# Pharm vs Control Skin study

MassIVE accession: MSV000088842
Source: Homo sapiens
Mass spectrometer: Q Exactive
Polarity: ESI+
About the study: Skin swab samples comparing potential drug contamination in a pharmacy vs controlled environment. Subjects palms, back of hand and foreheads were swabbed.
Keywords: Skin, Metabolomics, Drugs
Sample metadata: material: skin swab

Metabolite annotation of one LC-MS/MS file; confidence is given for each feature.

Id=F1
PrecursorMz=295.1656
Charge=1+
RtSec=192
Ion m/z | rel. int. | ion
277.155 | 999 | C15H21N2O3+ (H2O lost)
295.166 | 380 | precursor
121.040 | 328 | C6H5N2O+
159.055 | 55 | C9H7N2O+
93.070 | 50 | C7H9+
167.143 | 49 | C11H19O+
95.086 | 48 | C7H11+
149.133 | 47 | C11H17+
139.112 | 44 | C9H15O+
69.070 | 37 | 
107.086 | 36 | 
259.144 | 35 | 
161.071 | 32 | 
71.050 | 29 | 
81.070 | 26 | 
121.101 | 23 | 
97.065 | 21 | 
109.065 | 20 | 
Annotation: C15H23N2O4+; most likely C15H22N2O4 as [M+H]+. No structure assigned.

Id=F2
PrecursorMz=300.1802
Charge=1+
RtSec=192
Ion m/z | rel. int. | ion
265.144 | 999 | C15H21O4+ (H2O + NH3 lost)
223.133 | 643 | C13H19O3+ (C2H7NO2 lost)
283.154 | 489 | C15H23O5+ (NH3 lost)
99.044 | 480 | C5H7O2+
247.133 | 428 | C15H19O3+ (2 H2O + NH3 lost)
205.123 | 297 | C13H17O2+ (C2H9NO3 lost)
137.096 | 213 | C9H13O+
101.060 | 213 | C5H9O2+
187.112 | 73 | C13H15O+
167.106 | 69 | C10H15O2+
183.102 | 66 | C10H15O3+
229.123 | 62 | C15H17O2+ (H9NO3 lost)
129.055 | 57 | C6H9O3+
165.091 | 52 | C10H13O2+
55.055 | 46 | C4H7+
109.065 | 44 | C7H9O+
149.097 | 42 | C10H13O+
95.049 | 41 | C6H7O+
83.049 | 40 | 
145.102 | 39 | 
155.107 | 37 | 
189.091 | 36 | 
163.112 | 36 | 
95.086 | 36 | 
207.102 | 35 | 
71.049 | 35 | 
93.070 | 32 | 
147.081 | 32 | 
Annotation: C15H26NO5+; most likely C15H22O5 as [M+NH4]+. No structure assigned.
Ranked candidates for C15H22O5 [M+NH4]+: 2,5,8,11,14-Pentadecanepentone, CC(=O)CCC(=O)CCC(=O)CCC(=O)CCC(C)=O (13%) | none of these (87%)

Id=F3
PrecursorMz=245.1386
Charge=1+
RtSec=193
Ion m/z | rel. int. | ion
125.096 | 999 | C8H13O+
97.101 | 839 | C7H13+
189.113 | 584 | C9H17O4+ (C3H4O lost)
227.128 | 410 | C12H19O4+ (H2O lost)
107.086 | 393 | C8H11+
181.123 | 385 | C11H17O2+ (CH2O2 + H2O lost)
163.112 | 351 | C11H15O+ (CH6O4 lost)
191.107 | 343 | C12H15O2+ (3 H2O lost)
83.086 | 330 | C6H11+
210.157 | 329 | 
245.136 | 288 | precursor
55.055 | 258 | C4H7+
111.044 | 250 | C6H7O2+
67.055 | 243 | C5H7+
171.102 | 242 | C9H15O3+ (C3H6O2 lost)
135.117 | 221 | C10H15+
69.070 | 214 | C5H9+
79.055 | 183 | C6H7+
81.070 | 179 | C6H9+
121.101 | 176 | C9H13+
93.070 | 172 | C7H9+
192.147 | 155 | 
111.081 | 153 | C7H11O+
109.101 | 152 | C8H13+
135.081 | 139 | C9H11O+
120.089 | 135 | 
167.107 | 131 | C10H15O2+ (C2H6O3 lost)
149.096 | 130 | C10H13O+ (C2H8O4 lost)
Annotation: C12H21O5+; most likely C12H20O5 as [M+H]+. No structure assigned.
Ranked candidates for C12H20O5 [M+H]+: O=C(O)CCCCCCCC(=O)OCC1CO1 (in silico) (13%) | 4-Oxododecanedioic acid, O=C(O)CCCCCCCC(=O)CCC(=O)O (7%) | 10-acetyloxy-10-oxodecanoic acid, CC(=O)OC(=O)CCCCCCCCC(=O)O (5%) | none of these (75%)

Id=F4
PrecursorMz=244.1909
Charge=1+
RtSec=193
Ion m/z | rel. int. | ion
209.154 | 999 | C13H21O2+ (H2O + NH3 lost)
119.086 | 568 | C9H11+
173.133 | 396 | C13H17+ (H9NO3 lost)
71.050 | 394 | C4H7O+
191.143 | 364 | C13H19O+ (2 H2O + NH3 lost)
151.112 | 360 | C10H15O+ (C3H11NO2 lost)
133.101 | 306 | C10H13+
95.086 | 169 | C7H11+
90.055 | 151 | 
131.085 | 139 | C10H11+
105.070 | 134 | C8H9+
121.101 | 114 | C9H13+
149.133 | 110 | C11H17+ (C2H9NO3 lost)
109.102 | 102 | C8H13+
167.143 | 102 | C11H19O+ (C2H7NO2 lost)
107.086 | 89 | C8H11+
93.070 | 84 | C7H9+
123.081 | 75 | 
81.070 | 69 | C6H9+
85.065 | 65 | C5H9O+
125.096 | 62 | C8H13O+
143.107 | 57 | C8H15O2+
123.117 | 57 | C9H15+
137.096 | 55 | 
149.097 | 55 | C10H13O+ (C3H13NO2 lost)
62.061 | 54 | 
72.045 | 54 | 
208.142 | 39 | 
Annotation: C13H26NO3+; most likely C13H22O3 as [M+NH4]+. No structure assigned.

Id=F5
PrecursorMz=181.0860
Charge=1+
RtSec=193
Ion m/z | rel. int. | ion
163.076 | 999 | C10H11O2+ (H2O lost)
95.049 | 483 | C6H7O+ (C4H6O2 lost)
57.034 | 341 | C3H5O+
181.086 | 323 | precursor
109.101 | 256 | C8H13+ (C2O3 lost)
121.101 | 222 | 
135.081 | 221 | C9H11O+ (CH2O2 lost)
93.070 | 209 | C7H9+ (C3H4O3 lost)
107.086 | 178 | C8H11+ (C2H2O3 lost)
121.065 | 171 | C8H9O+ (C2H4O2 lost)
123.081 | 170 | 
163.112 | 117 | 
99.044 | 116 | C5H7O2+ (C5H6O lost)
171.065 | 112 | 
137.096 | 105 | C9H13O+ (CO2 lost)
125.060 | 104 | C7H9O2+ (C3H4O lost)
97.065 | 100 | C6H9O+ (C4H4O2 lost)
79.054 | 94 | C6H7+
153.055 | 92 | C8H9O3+ (C2H4 lost)
135.117 | 92 | 
145.101 | 87 | 
67.055 | 86 | C5H7+
139.076 | 80 | C8H11O2+ (C2H2O lost)
65.039 | 75 | C5H5+
91.054 | 73 | C7H7+ (C3H6O3 lost)
95.086 | 70 | C7H11+ (C3H2O3 lost)
109.065 | 66 | C7H9O+ (C3H4O2 lost)
111.044 | 65 | C6H7O2+ (C4H6O lost)
Annotation: Ion formula C10H13O3+; adduct and structure open.
